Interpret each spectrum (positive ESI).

MsmsSpectrum(title=1, precursor_mz=345.2055, charge_state="1+", mass_to_charge=np.array([81.070, 95.085, 109.101, 119.085, 145.101, 157.101, 158.109, 159.116, 163.072, 177.088, 187.148, 199.148, 201.163, 207.098, 229.158, 309.183, 327.195, 345.206]), i=np.array([83, 85, 121, 93, 290, 89, 93, 383, 472, 918, 415, 95, 999, 505, 248, 93, 201, 587]), ann=["C6H9+", "C7H11+", "C8H13+", "C9H11+", "C11H13+", "C12H13+", "", "C12H15+", "", "", "C14H19+", "C15H19+", "C15H21+", "", "C16H21O+", "", "C21H27O3+ (H2O lost)", "precursor"])
The ion is C21H29O4+. Elutes at 4.3 min.

MsmsSpectrum(title=2, precursor_mz=298.2005, charge_state="1+", mass_to_charge=np.array([83.085, 93.070, 95.085, 133.101, 135.080, 139.075, 157.101, 163.075, 173.096, 175.111, 179.106, 181.086, 185.132, 203.106, 217.158, 227.142, 245.153, 263.164]), i=np.array([631, 351, 173, 203, 176, 784, 219, 307, 759, 194, 261, 230, 308, 286, 229, 264, 999, 874]), ann=["C6H11+", "C7H9+", "C7H11+", "", "C9H11O+", "C8H11O2+", "C12H13+", "C10H11O2+", "", "", "C11H15O2+", "C10H13O3+", "C14H17+", "C13H15O2+ (C3H13NO2 lost)", "C15H21O+ (CH7NO3 lost)", "C16H19O+ (H9NO3 lost)", "C16H21O2+ (2 H2O + NH3 lost)", "C16H23O3+ (H2O + NH3 lost)"])
Likely formula C16H24O4 ([M+NH4]+, ion C16H28NO4+). Elutes at 4.3 min.

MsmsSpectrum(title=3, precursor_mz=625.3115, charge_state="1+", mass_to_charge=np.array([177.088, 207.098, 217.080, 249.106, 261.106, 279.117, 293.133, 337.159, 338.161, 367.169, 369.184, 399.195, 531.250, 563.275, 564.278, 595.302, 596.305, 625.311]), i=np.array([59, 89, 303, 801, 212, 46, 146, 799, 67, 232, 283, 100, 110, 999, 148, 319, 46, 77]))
No annotation. Elutes at 4.3 min.

MsmsSpectrum(title=4, precursor_mz=263.1637, charge_state="1+", mass_to_charge=np.array([85.065, 133.101, 143.085, 145.101, 147.116, 157.101, 159.080, 161.096, 173.096, 175.111, 185.096, 185.132, 199.148, 203.106, 217.158, 227.142, 245.153, 263.163]), i=np.array([125, 136, 151, 87, 143, 284, 126, 98, 999, 191, 136, 243, 167, 151, 194, 238, 513, 198]), ann=["C5H9O+", "", "C11H11+", "C11H13+", "C11H15+", "C12H13+", "C11H11O+", "C11H13O+", "C12H13O+ (C4H10O2 lost)", "C12H15O+ (C4H8O2 lost)", "C13H13O+ (C3H10O2 lost)", "C14H17+ (C2H6O3 lost)", "C15H19+ (CH2O2 + H2O lost)", "C13H15O2+ (C3H8O lost)", "C15H21O+ (CH2O2 lost)", "C16H19O+ (2 H2O lost)", "C16H21O2+ (H2O lost)", "precursor"])
The ion is C16H23O3+. Elutes at 4.3 min.

MsmsSpectrum(title=5, precursor_mz=391.2288, charge_state="1+", mass_to_charge=np.array([177.088, 178.092, 207.098, 208.102, 253.140, 283.151, 284.154]), i=np.array([999, 43, 770, 39, 45, 325, 27]), ann=["C7H9N6+", "", "C8H11N6O+", "", "", "", ""])
Hexa(methoxymethyl)melamine, C15H30N6O6, [M+H]+, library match (level 2). SMILES COCN(COC)c1nc(N(COC)COC)nc(N(COC)COC)n1. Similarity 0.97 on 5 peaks. Elutes at 4.4 min.

MsmsSpectrum(title=6, precursor_mz=377.2139, charge_state="1+", mass_to_charge=np.array([163.072, 173.132, 177.088, 178.092, 207.098, 208.102, 239.125, 253.140, 269.135, 283.151, 284.153, 301.161]), i=np.array([381, 23, 962, 33, 999, 43, 135, 53, 203, 308, 23, 23]), ann=["C6H7N6+", "", "C7H9N6+", "", "C8H11N6O+", "", "", "", "", "C11H19N6O3+ (C3H10O3 lost)", "", "C11H21N6O4+ (C3H8O2 lost)"])
[M+H]+ of C14H28N6O6; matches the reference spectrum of COCN(CO)c1nc(N(COC)COC)nc(N(COC)COC)n1. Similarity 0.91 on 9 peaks. Elutes at 4.4 min.

MsmsSpectrum(title=7, precursor_mz=221.1532, charge_state="1+", mass_to_charge=np.array([81.070, 93.070, 95.085, 105.070, 107.085, 109.101, 119.085, 133.101, 137.060, 147.080, 147.117, 161.132, 175.148, 185.132, 193.158, 203.070, 203.143, 221.152]), i=np.array([324, 253, 276, 326, 282, 215, 536, 298, 431, 203, 243, 881, 455, 251, 286, 238, 508, 999]), ann=["C6H9+", "C7H9+", "C7H11+", "C8H9+", "C8H11+", "C8H13+", "C9H11+", "", "C8H9O2+ (C6H12 lost)", "C10H11O+ (C4H10O lost)", "C11H15+ (C3H6O2 lost)", "C12H17+ (C2H4O2 lost)", "C13H19+ (CH2O2 lost)", "C14H17+ (2 H2O lost)", "C13H21O+ (CO lost)", "", "C14H19O+ (H2O lost)", "precursor"])
The ion is C14H21O2+. Elutes at 4.4 min.

MsmsSpectrum(title=8, precursor_mz=184.0965, charge_state="1+", mass_to_charge=np.array([72.081, 81.070, 93.070, 97.065, 111.080, 121.065, 121.101, 124.076, 125.059, 139.075, 141.054, 142.049, 142.086, 157.086, 166.086, 167.070, 167.106, 184.096]), i=np.array([37, 66, 33, 48, 27, 41, 68, 27, 310, 417, 34, 40, 39, 52, 102, 232, 41, 999]), ann=["C4H10N+", "C6H9+", "C7H9+ (C2H5NO3 lost)", "C6H9O+ (C3H5NO2 lost)", "C7H11O+ (C2H3NO2 lost)", "C8H9O+ (CH5NO2 lost)", "", "C7H10NO+ (C2H4O2 lost)", "C7H9O2+ (C2H5NO lost)", "C8H11O2+ (CH3NO lost)", "C7H9O3+ (C2H5N lost)", "C6H8NO3+ (C3H6 lost)", "C7H12NO2+ (C2H2O lost)", "C8H13O3+ (HCN lost)", "C9H12NO2+ (H2O lost)", "C9H11O3+ (NH3 lost)", "", "precursor"])
Likely formula C9H13NO3 ([M+H]+, ion C9H14NO3+). Elutes at 4.4 min.
Structure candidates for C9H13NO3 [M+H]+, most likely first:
- 3-Aipta, CC(=O)C1=C(O)C(C(C)C)NC1=O: 15%
- something else: 85%

MsmsSpectrum(title=9, precursor_mz=379.2105, charge_state="1+", mass_to_charge=np.array([87.044, 119.085, 133.101, 145.101, 147.116, 159.116, 175.148, 177.088, 178.092, 203.143, 208.102, 221.153, 229.158, 297.184, 315.195, 325.179, 343.189, 361.200]), i=np.array([540, 838, 348, 403, 458, 350, 342, 471, 317, 477, 323, 999, 585, 449, 403, 499, 778, 328]), ann=["C4H7O2+", "C9H11+", "", "C11H13+", "C11H15+", "C12H15+", "C13H19+", "", "", "C14H19O+", "", "C14H21O2+", "C16H21O+", "C20H25O2+ (CH6O4 lost)", "C20H27O3+ (CH2O2 + H2O lost)", "C21H25O3+ (3 H2O lost)", "C21H27O4+ (2 H2O lost)", "C21H29O5+ (H2O lost)"])
The ion is C21H31O6+. Elutes at 4.5 min.
Structure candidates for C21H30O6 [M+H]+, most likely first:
- Tricycloalterfurene F, CC(=CC1CC2(C)OC3=C(CC2O1)C(=O)C(O)CC3)CCCC(C)C(=O)O: 7%
- Tricycloalterfurene E, CC(=CC1CC2(C)OC3=C(CC2O1)C(=O)CCC3O)CCCC(C)C(=O)O: 3%
- something else: 90%

MsmsSpectrum(title=10, precursor_mz=311.2211, charge_state="1+", mass_to_charge=np.array([67.054, 69.070, 81.070, 83.085, 93.070, 95.085, 99.080, 107.085, 109.065, 109.101, 111.080, 119.085, 121.101, 135.117, 137.059, 147.117, 275.200, 293.211]), i=np.array([362, 345, 999, 437, 389, 543, 489, 446, 318, 276, 269, 299, 519, 283, 303, 301, 985, 802]), ann=["C5H7+", "C5H9+", "C6H9+", "C6H11+", "C7H9+", "C7H11+", "C6H11O+", "C8H11+", "C7H9O+", "C8H13+", "C7H11O+", "C9H11+", "", "C10H15+", "C8H9O2+", "C11H15+", "C18H27O2+ (2 H2O lost)", ""])
The ion is C18H31O4+. Elutes at 4.5 min.

MsmsSpectrum(title=11, precursor_mz=349.2364, charge_state="1+", mass_to_charge=np.array([83.049, 95.085, 111.044, 119.085, 133.101, 145.101, 147.117, 159.116, 161.132, 187.148, 189.163, 201.163, 203.179, 295.205, 313.215, 331.187, 331.226, 349.237]), i=np.array([205, 97, 204, 180, 148, 124, 201, 128, 131, 429, 771, 450, 999, 128, 352, 107, 275, 766]), ann=["C5H7O+", "C7H11+", "C6H7O2+", "C9H11+", "", "C11H13+", "C11H15+", "C12H15+", "C12H17+", "C14H19+", "C14H21+", "C15H21+", "C15H23+", "C21H27O+ (3 H2O lost)", "C21H29O2+ (2 H2O lost)", "", "C21H31O3+ (H2O lost)", "precursor"])
The ion is C21H33O4+. Elutes at 4.5 min.

MsmsSpectrum(title=12, precursor_mz=455.2780, charge_state="1+", mass_to_charge=np.array([81.070, 95.085, 97.065, 99.080, 107.085, 109.101, 111.080, 121.101, 123.117, 173.096, 189.091, 198.112, 237.127, 243.138, 279.138, 281.153, 437.268, 455.278]), i=np.array([286, 238, 230, 257, 218, 226, 388, 253, 353, 234, 222, 206, 310, 320, 481, 358, 359, 999]), ann=["C6H9+", "C7H11+", "C6H9O+", "C6H11O+", "C8H11+", "C8H13+", "C7H11O+", "", "C9H15+", "C12H13O+", "C12H13O2+", "", "C17H17O+", "C16H19O2+", "C19H19O2+", "C19H21O2+", "C28H37O4+ (H2O lost)", "precursor"])
The ion is C28H39O5+. Elutes at 4.5 min.

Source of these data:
Species: Alternaria
Instrument: Q Exactive
Run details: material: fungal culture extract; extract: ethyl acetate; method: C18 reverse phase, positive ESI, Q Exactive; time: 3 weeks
Project: Chemical and Genetic Fungal Diversity
